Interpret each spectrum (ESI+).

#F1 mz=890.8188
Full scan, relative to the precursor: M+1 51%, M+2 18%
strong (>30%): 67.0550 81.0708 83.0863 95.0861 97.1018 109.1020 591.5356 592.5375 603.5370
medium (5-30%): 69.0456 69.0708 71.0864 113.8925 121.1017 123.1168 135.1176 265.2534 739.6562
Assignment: [M+NH4]+ of TG 53:2, C56H104O6 (rule-based lipid annotation). RT = 48.0 min CE 30.
Peaks: 67.0550 C5H7+ | 69.0708 C5H9+ | 71.0864 C5H11+ | 81.0708 C6H9+ | 83.0863 C6H11+ | 95.0861 C7H11+ | 97.1018 C7H13+ | 109.1020 C8H13+ | 121.1017 C9H13+ | 123.1168 C9H15+ | 135.1176 C10H15+ | 265.2534 C18H33O+ | 591.5356 C38H71O4+ | 603.5370 C39H71O4+

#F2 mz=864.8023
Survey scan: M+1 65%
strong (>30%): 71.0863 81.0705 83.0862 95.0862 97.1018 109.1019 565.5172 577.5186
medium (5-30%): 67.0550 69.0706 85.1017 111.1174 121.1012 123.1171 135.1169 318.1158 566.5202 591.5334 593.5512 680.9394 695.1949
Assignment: Likely formula C54H102O6 ([M+NH4]+, ion C54H106NO6+). Likely class: Glycerolipids. Estimated probability 0.96. RT = 48.2 min CE 30.
Peaks: 67.0550 C5H7+ | 69.0706 C5H9+ | 71.0863 C5H11+ | 81.0705 C6H9+ | 83.0862 C6H11+ | 85.1017 C6H13+ | 95.0862 C7H11+ | 97.1018 C7H13+ | 109.1019 C8H13+ | 111.1174 C8H15+ | 121.1012 C9H13+ | 123.1171 C9H15+ | 135.1169 C10H15+ | 593.5512 C38H73O4+

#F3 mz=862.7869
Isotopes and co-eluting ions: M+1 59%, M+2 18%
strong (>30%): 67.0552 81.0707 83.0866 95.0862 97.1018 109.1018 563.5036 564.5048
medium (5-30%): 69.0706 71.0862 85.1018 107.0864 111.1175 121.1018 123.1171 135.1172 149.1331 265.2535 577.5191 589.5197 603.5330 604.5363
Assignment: [M+NH4]+ of TG 51:2, C54H100O6 (rule-based lipid annotation). RT = 47.4 min CE 30.
Peaks: 67.0552 C5H7+ | 69.0706 C5H9+ | 71.0862 C5H11+ | 81.0707 C6H9+ | 83.0866 C6H11+ | 85.1018 C6H13+ | 95.0862 C7H11+ | 97.1018 C7H13+ | 107.0864 C8H11+ | 109.1018 C8H13+ | 111.1175 C8H15+ | 121.1018 C9H13+ | 123.1171 C9H15+ | 135.1172 C10H15+ | 149.1331 C11H17+ | 265.2535 C18H33O+ | 563.5036 C36H67O4+ | 577.5191 C37H69O4+ | 589.5197 C38H69O4+

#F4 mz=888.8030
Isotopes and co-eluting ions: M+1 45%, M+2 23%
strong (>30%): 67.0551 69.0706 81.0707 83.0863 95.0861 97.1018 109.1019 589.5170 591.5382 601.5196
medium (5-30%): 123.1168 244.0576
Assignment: Likely formula C56H102O6 ([M+NH4]+, ion C56H106NO6+). Likely class: Glycerolipids. Estimated probability 0.96. RT = 47.4 min CE 30.
Peaks: 67.0551 C5H7+ | 69.0706 C5H9+ | 81.0707 C6H9+ | 83.0863 C6H11+ | 95.0861 C7H11+ | 97.1018 C7H13+ | 109.1019 C8H13+ | 123.1168 C9H15+ | 601.5196 C39H69O4+

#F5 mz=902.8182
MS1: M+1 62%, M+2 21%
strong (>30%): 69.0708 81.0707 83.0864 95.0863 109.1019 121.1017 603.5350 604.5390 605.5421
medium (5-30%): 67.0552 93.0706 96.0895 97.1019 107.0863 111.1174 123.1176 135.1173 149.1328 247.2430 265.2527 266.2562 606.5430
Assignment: triacylglycerol; TG 54:3; C57H104O6; [M+NH4]+. RT = 47.9 min CE 30.
Peaks: 67.0552 C5H7+ | 69.0708 C5H9+ | 81.0707 C6H9+ | 83.0864 C6H11+ | 93.0706 C7H9+ | 95.0863 C7H11+ | 97.1019 C7H13+ | 107.0863 C8H11+ | 109.1019 C8H13+ | 111.1174 C8H15+ | 121.1017 C9H13+ | 123.1176 C9H15+ | 135.1173 C10H15+ | 149.1328 C11H17+ | 247.2430 C18H31+ | 265.2527 C18H33O+ | 603.5350 C39H71O4+

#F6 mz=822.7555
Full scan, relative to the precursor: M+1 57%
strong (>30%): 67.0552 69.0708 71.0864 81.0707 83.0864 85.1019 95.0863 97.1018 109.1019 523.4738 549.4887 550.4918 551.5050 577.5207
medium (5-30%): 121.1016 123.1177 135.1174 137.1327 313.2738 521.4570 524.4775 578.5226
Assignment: Lipid: TG 48:1 (C51H96O6, [M+NH4]+). RT = 47.0 min CE 30.
Peaks: 67.0552 C5H7+ | 69.0708 C5H9+ | 71.0864 C5H11+ | 81.0707 C6H9+ | 83.0864 C6H11+ | 85.1019 C6H13+ | 95.0863 C7H11+ | 97.1018 C7H13+ | 109.1019 C8H13+ | 121.1016 C9H13+ | 123.1177 C9H15+ | 135.1174 C10H15+ | 137.1327 C10H17+ | 313.2738 C19H37O3+ | 521.4570 C33H61O4+ | 523.4738 C33H63O4+ | 549.4887 C35H65O4+ | 551.5050 C35H67O4+ | 577.5207 C37H69O4+

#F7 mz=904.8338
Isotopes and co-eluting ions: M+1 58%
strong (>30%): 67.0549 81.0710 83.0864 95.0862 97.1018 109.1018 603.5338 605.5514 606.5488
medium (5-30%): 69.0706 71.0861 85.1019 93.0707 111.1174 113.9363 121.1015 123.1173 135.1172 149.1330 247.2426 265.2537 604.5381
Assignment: The ion is C57H110NO6+. Likely class: Glycerolipids. Estimated probability 1.00. RT = 48.8 min CE 30.
Peaks: 67.0549 C5H7+ | 69.0706 C5H9+ | 71.0861 C5H11+ | 81.0710 C6H9+ | 83.0864 C6H11+ | 85.1019 C6H13+ | 93.0707 C7H9+ | 95.0862 C7H11+ | 97.1018 C7H13+ | 109.1018 C8H13+ | 111.1174 C8H15+ | 121.1015 C9H13+ | 123.1173 C9H15+ | 135.1172 C10H15+ | 149.1330 C11H17+ | 247.2426 C18H31+ | 265.2537 C18H33O+ | 605.5514 C39H73O4+ | 606.5488 C38H72NO4+

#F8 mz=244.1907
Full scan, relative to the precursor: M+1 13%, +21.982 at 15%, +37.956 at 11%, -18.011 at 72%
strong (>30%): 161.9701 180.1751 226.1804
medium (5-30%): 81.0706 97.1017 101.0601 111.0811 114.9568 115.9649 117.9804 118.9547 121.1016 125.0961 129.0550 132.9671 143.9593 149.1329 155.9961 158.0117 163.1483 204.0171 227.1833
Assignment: Likely formula C13H25NO3 ([M+H]+, ion C13H26NO3+). Estimated probability 0.92. RT = 52.8 min CE 30.
Peaks: 81.0706 C6H9+ (loss of C7H17NO3) | 97.1017 C7H13+ (loss of C6H13NO3) | 101.0601 C5H9O2+ (loss of C8H17NO) | 111.0811 C7H11O+ (loss of C6H15NO2) | 121.1016 C9H13+ (loss of C4H13NO3) | 125.0961 C8H13O+ (loss of C5H13NO2) | 129.0550 C6H9O3+ (loss of C7H17N) | 149.1329 C11H17+ (loss of C2H9NO3) | 163.1483 C12H19+ (loss of CH7NO3) | 180.1751 C12H22N+ (loss of CH2O2 + H2O) | 226.1804 C13H24NO2+ (loss of H2O)

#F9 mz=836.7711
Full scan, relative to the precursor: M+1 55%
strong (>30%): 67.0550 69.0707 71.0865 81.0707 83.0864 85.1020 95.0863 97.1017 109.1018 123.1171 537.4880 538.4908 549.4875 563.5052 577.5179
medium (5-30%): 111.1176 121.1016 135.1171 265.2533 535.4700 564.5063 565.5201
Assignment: Level 3: TG 49:1 | C52H98O6 | [M+NH4]+. RT = 47.2 min CE 30.
Peaks: 67.0550 C5H7+ | 69.0707 C5H9+ | 71.0865 C5H11+ | 81.0707 C6H9+ | 83.0864 C6H11+ | 85.1020 C6H13+ | 95.0863 C7H11+ | 97.1017 C7H13+ | 109.1018 C8H13+ | 111.1176 C8H15+ | 121.1016 C9H13+ | 123.1171 C9H15+ | 135.1171 C10H15+ | 265.2533 C18H33O+ | 537.4880 C34H65O4+ | 563.5052 C36H67O4+ | 565.5201 C36H69O4+

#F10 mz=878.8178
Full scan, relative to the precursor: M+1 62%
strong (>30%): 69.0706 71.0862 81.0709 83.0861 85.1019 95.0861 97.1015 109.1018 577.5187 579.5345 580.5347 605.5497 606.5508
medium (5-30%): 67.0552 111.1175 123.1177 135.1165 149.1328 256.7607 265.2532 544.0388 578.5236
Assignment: triacylglycerol; TG 52:1; C55H104O6; [M+NH4]+. RT = 48.7 min CE 30.
Peaks: 67.0552 C5H7+ | 69.0706 C5H9+ | 71.0862 C5H11+ | 81.0709 C6H9+ | 83.0861 C6H11+ | 85.1019 C6H13+ | 95.0861 C7H11+ | 97.1015 C7H13+ | 109.1018 C8H13+ | 111.1175 C8H15+ | 123.1177 C9H15+ | 135.1165 C10H15+ | 149.1328 C11H17+ | 265.2532 C18H33O+

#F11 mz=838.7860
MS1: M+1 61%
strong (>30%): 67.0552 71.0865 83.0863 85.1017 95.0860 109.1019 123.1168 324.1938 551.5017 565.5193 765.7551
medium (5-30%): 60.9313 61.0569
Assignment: Lipid: TG 49:0 (C52H100O6, [M+NH4]+). RT = 48.2 min CE 30.
Peaks: 67.0552 C5H7+ | 71.0865 C5H11+ | 83.0863 C6H11+ | 85.1017 C6H13+ | 95.0860 C7H11+ | 109.1019 C8H13+ | 123.1168 C9H15+ | 565.5193 C36H69O4+

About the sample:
Study organism: Reticulitermes speratus
Mass spectrometer: Q Exactive
Sample metadata: tissue: Primary king midgut content; organism: Reticulitermes speratus; sex: male; isolate: PKMC_MT552
Repository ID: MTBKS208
